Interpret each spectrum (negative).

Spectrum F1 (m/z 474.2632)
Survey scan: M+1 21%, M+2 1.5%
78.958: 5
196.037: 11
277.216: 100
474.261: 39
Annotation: lysophosphatidylethanolamine; LPE 18:3; C23H42NO7P; [M-H]-. tR 10.6 min. Energy setting: 35.
Peak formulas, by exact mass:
474.261 C23H41NO7P- precursor
277.216 C18H29O2- (loss of C5H12NO5P)
196.037 C5H11NO5P-
78.958 O3P-

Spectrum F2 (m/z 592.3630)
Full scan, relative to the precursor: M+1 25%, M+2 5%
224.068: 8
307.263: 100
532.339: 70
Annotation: Level 3: LPC 20:2 | C28H54NO7P | [M+HCOO]-. tR 11.5 min. Energy setting: 35.
Peak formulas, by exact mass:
532.339 C27H51NO7P- (loss of C2H4O2)
307.263 C20H35O2-
224.068 C7H15NO5P-

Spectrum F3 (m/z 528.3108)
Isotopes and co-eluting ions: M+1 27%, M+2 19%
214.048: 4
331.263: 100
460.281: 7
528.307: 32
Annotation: Level 3: LPE 22:4 | C27H48NO7P | [M-H]-. Double-bond position and branching are not determined. tR 11.2 min. Energy setting: 35.
Peak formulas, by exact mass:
528.307 C27H47NO7P- precursor
460.281 C23H43NO6P- (loss of C4H4O)
331.263 C22H35O2- (loss of C5H12NO5P)
214.048 C5H13NO6P-

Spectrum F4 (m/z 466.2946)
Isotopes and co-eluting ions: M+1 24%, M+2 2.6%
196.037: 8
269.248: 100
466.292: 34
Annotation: lysophosphatidylethanolamine; LPE 17:0; C22H46NO7P; [M-H]-. Branching and the place of the chain on the backbone are not determined. tR 11.5 min. Energy setting: 35.
Peak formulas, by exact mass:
466.292 C22H45NO7P- precursor
269.248 C17H33O2- (loss of C5H12NO5P)
196.037 C5H11NO5P-

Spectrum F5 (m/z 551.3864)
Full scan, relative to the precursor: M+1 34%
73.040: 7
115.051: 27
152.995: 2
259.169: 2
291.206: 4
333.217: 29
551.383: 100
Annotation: C34H52N2O4, seen as [M-H]-. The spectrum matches Antioxidant 1024, CC(C)(C)c1cc(CCC(=O)NNC(=O)CCc2cc(C(C)(C)C)c(O)c(C(C)(C)C)c2)cc(C(C)(C)C)c1O (MSI level 2). tR 10.7 min. Energy setting: 35.
Peak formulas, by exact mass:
551.383 C34H51N2O4- precursor
333.217 C19H29N2O3-
291.206 C17H27N2O2-
259.169 C17H23O2-
115.051 C4H7N2O2-
73.040 C2H5N2O-

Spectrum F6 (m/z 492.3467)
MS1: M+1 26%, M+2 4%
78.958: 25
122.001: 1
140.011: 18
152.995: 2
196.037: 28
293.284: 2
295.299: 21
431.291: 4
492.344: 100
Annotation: Ion formula C25H51NO6P-; adduct and structure open. Likely class: Glycerophospholipids. tR 10.7 min. Energy setting: 35.
Peak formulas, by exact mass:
492.344 C25H51NO6P- precursor
431.291 C23H44O5P- (loss of C2H7NO)
295.299 C20H39O- (loss of C5H12NO5P)
293.284 C20H37O- (loss of C5H14NO5P)
196.037 C5H11NO5P-
152.995 C3H6O5P-
140.011 C2H7NO4P-
122.001 C2H5NO3P-
78.958 O3P-

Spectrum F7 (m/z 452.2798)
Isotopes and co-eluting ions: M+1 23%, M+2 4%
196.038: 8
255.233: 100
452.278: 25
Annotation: Fragments are those of a lysophosphatidylethanolamine. Mass fits LPE 16:0, C21H44NO7P, as [M-H]-. tR 11.1 min. Energy setting: 35.
Peak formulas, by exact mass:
452.278 C21H43NO7P- precursor
196.038 C5H11NO5P-

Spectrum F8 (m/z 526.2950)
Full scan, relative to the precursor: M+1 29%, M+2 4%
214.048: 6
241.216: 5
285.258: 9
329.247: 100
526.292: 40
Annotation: Level 3: LPE 22:5 | C27H46NO7P | [M-H]-. tR 10.9 min. Energy setting: 35.
Peak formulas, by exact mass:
526.292 C27H45NO7P- precursor
329.247 C22H33O2- (loss of C5H12NO5P)
285.258 C21H33-
241.216 C15H29O2-
214.048 C5H13NO6P-

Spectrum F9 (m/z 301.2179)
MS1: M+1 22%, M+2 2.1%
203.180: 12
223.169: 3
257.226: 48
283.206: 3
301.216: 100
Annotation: C20H30O2, [M-H]-: FA 20:5 or an isomer (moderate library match). (fatty acid). tR 11.4 min. Energy setting: 35.
Peak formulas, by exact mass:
301.216 C20H29O2- precursor
283.206 C20H27O- (loss of H2O)
257.226 C19H29- (loss of CO2)
203.180 C15H23- (loss of C5H6O2)

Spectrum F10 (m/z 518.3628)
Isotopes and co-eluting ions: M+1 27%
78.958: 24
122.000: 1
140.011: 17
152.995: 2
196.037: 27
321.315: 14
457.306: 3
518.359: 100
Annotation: Ion formula C27H53NO6P-; adduct and structure open. Likely class: Glycerophospholipids. tR 11.1 min. Energy setting: 35.
Peak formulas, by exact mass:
518.359 C27H53NO6P- precursor
457.306 C25H46O5P- (loss of C2H7NO)
321.315 C22H41O- (loss of C5H12NO5P)
196.037 C5H11NO5P-
152.995 C3H6O5P-
140.011 C2H7NO4P-
122.000 C2H5NO3P-
78.958 O3P-

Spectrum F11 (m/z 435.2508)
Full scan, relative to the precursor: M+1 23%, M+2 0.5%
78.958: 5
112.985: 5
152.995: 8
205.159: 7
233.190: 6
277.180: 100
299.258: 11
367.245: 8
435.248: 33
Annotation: Ion C23H35N2O6-, likely [M-H]- of C23H36N2O6; structure open. Likely class: Carboxylic acids and derivatives. tR 10.9 min. Energy setting: 35.
Ranked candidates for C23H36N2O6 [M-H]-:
CC(C)(C)c1cc(CCC(=O)OCCNC(=O)C(=O)NCCO)cc(C(C)(C)C)c1O (in silico) 0.21
other 0.79
Peak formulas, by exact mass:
435.248 C23H35N2O6- precursor
277.180 C17H25O3- (loss of C6H10N2O3)
233.190 C16H25O-
205.159 C14H21O-

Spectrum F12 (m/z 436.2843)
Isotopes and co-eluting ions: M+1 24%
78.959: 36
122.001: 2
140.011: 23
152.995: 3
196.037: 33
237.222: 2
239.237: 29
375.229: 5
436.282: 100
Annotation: Ion formula C21H43NO6P-; adduct and structure open. Likely class: Glycerophospholipids. tR 11.5 min. Energy setting: 35.
Peak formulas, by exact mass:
436.282 C21H43NO6P- precursor
375.229 C19H36O5P- (loss of C2H7NO)
239.237 C16H31O- (loss of C5H12NO5P)
237.222 C16H29O- (loss of C5H14NO5P)
196.037 C5H11NO5P-
152.995 C3H6O5P-
140.011 C2H7NO4P-
122.001 C2H5NO3P-
78.959 O3P-

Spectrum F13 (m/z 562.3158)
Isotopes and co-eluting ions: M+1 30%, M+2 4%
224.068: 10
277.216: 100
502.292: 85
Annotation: lysophosphatidylcholine; LPC 18:3; C26H48NO7P; [M+HCOO]-. tR 10.6 min. Energy setting: 35.
Peak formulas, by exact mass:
502.292 C25H45NO7P- (loss of C2H4O2)
277.216 C18H29O2-
224.068 C7H15NO5P-

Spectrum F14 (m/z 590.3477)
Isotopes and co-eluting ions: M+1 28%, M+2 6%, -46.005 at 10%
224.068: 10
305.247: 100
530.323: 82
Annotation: LPC 20:3, C28H52NO7P, [M+HCOO]-; lysophosphatidylcholine by its class-specific fragments. tR 11.1 min. Energy setting: 35.
Peak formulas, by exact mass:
530.323 C27H49NO7P- (loss of C2H4O2)
305.247 C20H33O2-
224.068 C7H15NO5P-

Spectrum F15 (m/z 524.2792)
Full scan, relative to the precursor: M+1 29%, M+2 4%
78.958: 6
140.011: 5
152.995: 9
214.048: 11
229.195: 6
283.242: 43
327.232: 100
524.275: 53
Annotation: LPE 22:6, C27H44NO7P, [M-H]-; lysophosphatidylethanolamine by its class-specific fragments. tR 10.7 min. Energy setting: 35.
Peak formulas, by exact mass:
524.275 C27H43NO7P- precursor
327.232 C22H31O2- (loss of C5H12NO5P)
283.242 C21H31-
229.195 C17H25-
214.048 C5H13NO6P-
152.995 C3H6O5P-
140.011 C2H7NO4P-
78.958 O3P-

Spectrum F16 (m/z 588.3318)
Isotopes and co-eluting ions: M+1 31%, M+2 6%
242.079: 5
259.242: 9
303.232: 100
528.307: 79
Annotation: [M+HCOO]- of LPC 20:4, C28H50NO7P (rule-based lipid annotation). tR 10.7 min. Energy setting: 35.
Peak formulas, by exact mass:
528.307 C27H47NO7P- (loss of C2H4O2)
303.232 C20H31O2-
259.242 C19H31-
242.079 C7H17NO6P-

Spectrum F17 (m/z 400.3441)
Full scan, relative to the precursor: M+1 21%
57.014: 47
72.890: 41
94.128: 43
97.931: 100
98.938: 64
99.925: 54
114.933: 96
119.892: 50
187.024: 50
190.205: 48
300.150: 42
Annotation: Unassigned. tR 11.4 min. Energy setting: 35.

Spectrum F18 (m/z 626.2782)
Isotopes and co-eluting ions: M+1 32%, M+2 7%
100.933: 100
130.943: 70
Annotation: Not annotated. tR 11.2 min. Energy setting: 35.

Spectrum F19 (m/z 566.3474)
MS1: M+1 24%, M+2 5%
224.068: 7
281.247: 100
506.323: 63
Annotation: Fragments are those of a lysophosphatidylcholine. Mass fits LPC 18:1, C26H52NO7P, as [M+HCOO]-. tR 11.2 min. Energy setting: 35.
Peak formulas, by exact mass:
506.323 C25H49NO7P- (loss of C2H4O2)
281.247 C18H33O2-
224.068 C7H15NO5P-

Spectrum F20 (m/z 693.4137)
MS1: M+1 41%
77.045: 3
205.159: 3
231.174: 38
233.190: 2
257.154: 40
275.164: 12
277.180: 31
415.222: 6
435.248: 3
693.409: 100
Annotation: Ion C40H57N2O8-, likely [M-H]- of C40H58N2O8; structure open. Likely class: Carboxylic acids and derivatives. tR 11.3 min. Energy setting: 35.
Ranked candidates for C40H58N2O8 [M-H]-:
CC(C)(C)c1cc(C=CC(=O)OCCNC(=O)C(=O)NCCOC(=O)CCc2cc(C(C)(C)C)c(O)c(C(C)(C)C)c2)cc(C(C)(C)C)c1O (in silico) 0.22
other 0.78
Peak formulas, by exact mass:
693.409 C40H57N2O8- precursor
435.248 C23H35N2O6-
415.222 C23H31N2O5-
277.180 C17H25O3-
275.164 C17H23O3-
257.154 C17H21O2-
233.190 C16H25O-
231.174 C16H23O-
205.159 C14H21O-

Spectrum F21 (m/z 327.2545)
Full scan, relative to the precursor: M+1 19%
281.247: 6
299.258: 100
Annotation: Ion formula C19H35O4-; adduct and structure open. Likely class: Fatty Acyls. tR 11.5 min. Energy setting: 35.
Peak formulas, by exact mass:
299.258 C18H35O3- (loss of CO)
281.247 C18H33O2- (loss of CH2O2)

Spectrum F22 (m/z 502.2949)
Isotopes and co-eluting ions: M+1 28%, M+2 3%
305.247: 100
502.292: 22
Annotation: [M-H]- of LPE 20:3, C25H46NO7P (rule-based lipid annotation). tR 11.0 min. Energy setting: 35.
Peak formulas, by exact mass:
502.292 C25H45NO7P- precursor
305.247 C20H33O2- (loss of C5H12NO5P)

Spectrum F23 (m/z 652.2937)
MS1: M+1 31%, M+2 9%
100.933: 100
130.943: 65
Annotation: Unknown. tR 11.3 min. Energy setting: 35.

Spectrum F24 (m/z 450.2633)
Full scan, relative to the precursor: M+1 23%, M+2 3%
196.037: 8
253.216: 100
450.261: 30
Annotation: Level 3: LPE 16:1 | C21H42NO7P | [M-H]-. tR 10.7 min. Energy setting: 35.
Peak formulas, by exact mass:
450.261 C21H41NO7P- precursor
253.216 C16H29O2- (loss of C5H12NO5P)
196.037 C5H11NO5P-

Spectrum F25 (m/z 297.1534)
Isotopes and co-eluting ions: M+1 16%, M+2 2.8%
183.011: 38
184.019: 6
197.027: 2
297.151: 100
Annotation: Ion C16H25O3S-, likely [M-H]- of C16H26O3S; structure open. Likely class: Benzene and substituted derivatives. tR 11.0 min. Energy setting: 35.
Ranked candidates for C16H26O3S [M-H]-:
4-decan-3-ylbenzenesulfonic acid, CCCCCCCC(CC)c1ccc(S(=O)(=O)O)cc1 0.19
4-decan-2-ylbenzenesulfonic acid, CCCCCCCCC(C)c1ccc(S(=O)(=O)O)cc1 0.07
4-decylbenzenesulfonic acid, CCCCCCCCCCc1ccc(S(=O)(=O)O)cc1 0.05
4-decan-5-ylbenzenesulfonic acid, CCCCCC(CCCC)c1ccc(S(=O)(=O)O)cc1 0.04
C10-LAS, CCCCCCC(CCC)c1ccc(S(=O)(=O)O)cc1 0.04
other 0.61
Peak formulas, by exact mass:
297.151 C16H25O3S- precursor
197.027 C9H9O3S- (loss of C7H16)
184.019 C8H8O3S-•
183.011 C8H7O3S- (loss of C8H18)

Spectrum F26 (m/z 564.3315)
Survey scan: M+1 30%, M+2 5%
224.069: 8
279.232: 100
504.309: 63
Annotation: lysophosphatidylcholine; LPC 18:2; C26H50NO7P; [M+HCOO]-. tR 10.8 min. Energy setting: 35.
Peak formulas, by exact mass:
279.232 C18H31O2-
224.069 C7H15NO5P-

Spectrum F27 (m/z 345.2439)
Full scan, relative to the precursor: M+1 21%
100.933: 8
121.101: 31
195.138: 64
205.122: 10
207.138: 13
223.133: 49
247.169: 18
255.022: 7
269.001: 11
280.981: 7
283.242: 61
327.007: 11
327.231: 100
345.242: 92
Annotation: Lipid FA 22:5;O (C22H34O3, [M-H]-); chains and positions are not fixed. tR 10.6 min. Energy setting: 35.
Peak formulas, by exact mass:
345.242 C22H33O3- precursor
327.231 C22H31O2- (loss of H2O)
283.242 C21H31- (loss of CH2O3)
247.169 C16H23O2- (loss of C6H10O)
223.133 C13H19O3- (loss of C9H14)
207.138 C13H19O2- (loss of C9H14O)
205.122 C13H17O2- (loss of C9H16O)
195.138 C12H19O2- (loss of C10H14O)
121.101 C9H13-

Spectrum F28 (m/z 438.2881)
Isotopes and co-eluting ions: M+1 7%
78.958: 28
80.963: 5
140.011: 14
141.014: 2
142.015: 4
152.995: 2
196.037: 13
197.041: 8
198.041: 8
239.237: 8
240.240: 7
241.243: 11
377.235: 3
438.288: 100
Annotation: No confident match or formula. tR 11.4 min. Energy setting: 35.

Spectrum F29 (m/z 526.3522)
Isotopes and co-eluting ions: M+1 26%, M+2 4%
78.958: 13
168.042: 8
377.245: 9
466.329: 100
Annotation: Ion formula C25H53NO8P-; adduct and structure open. Likely class: Glycerophospholipids. tR 11.5 min. Energy setting: 35.
Peak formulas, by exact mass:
466.329 C23H49NO6P- (loss of C2H4O2)
377.245 C19H38O5P- (loss of C6H15NO3)
168.042 C4H11NO4P-
78.958 O3P-

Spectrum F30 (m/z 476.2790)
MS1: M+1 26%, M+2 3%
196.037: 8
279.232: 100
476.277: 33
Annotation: Lipid: LPE 18:2 (C23H44NO7P, [M-H]-). tR 10.9 min. Energy setting: 35.
Peak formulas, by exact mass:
476.277 C23H43NO7P- precursor
279.232 C18H31O2- (loss of C5H12NO5P)
196.037 C5H11NO5P-

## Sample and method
Organism: Homo sapiens
MS platform: Thermo Fusion Tribrid Orbitrap
Sample metadata: treatment: none (non-IBD control); material: colon biopsy; clinical group: non-IBD control; sample source: Biopsy; chromatography: Reversed phase; ACQUITY UPLC CSH C18 (100 x 1 mm, 1.7 um); factor: Control
Dataset: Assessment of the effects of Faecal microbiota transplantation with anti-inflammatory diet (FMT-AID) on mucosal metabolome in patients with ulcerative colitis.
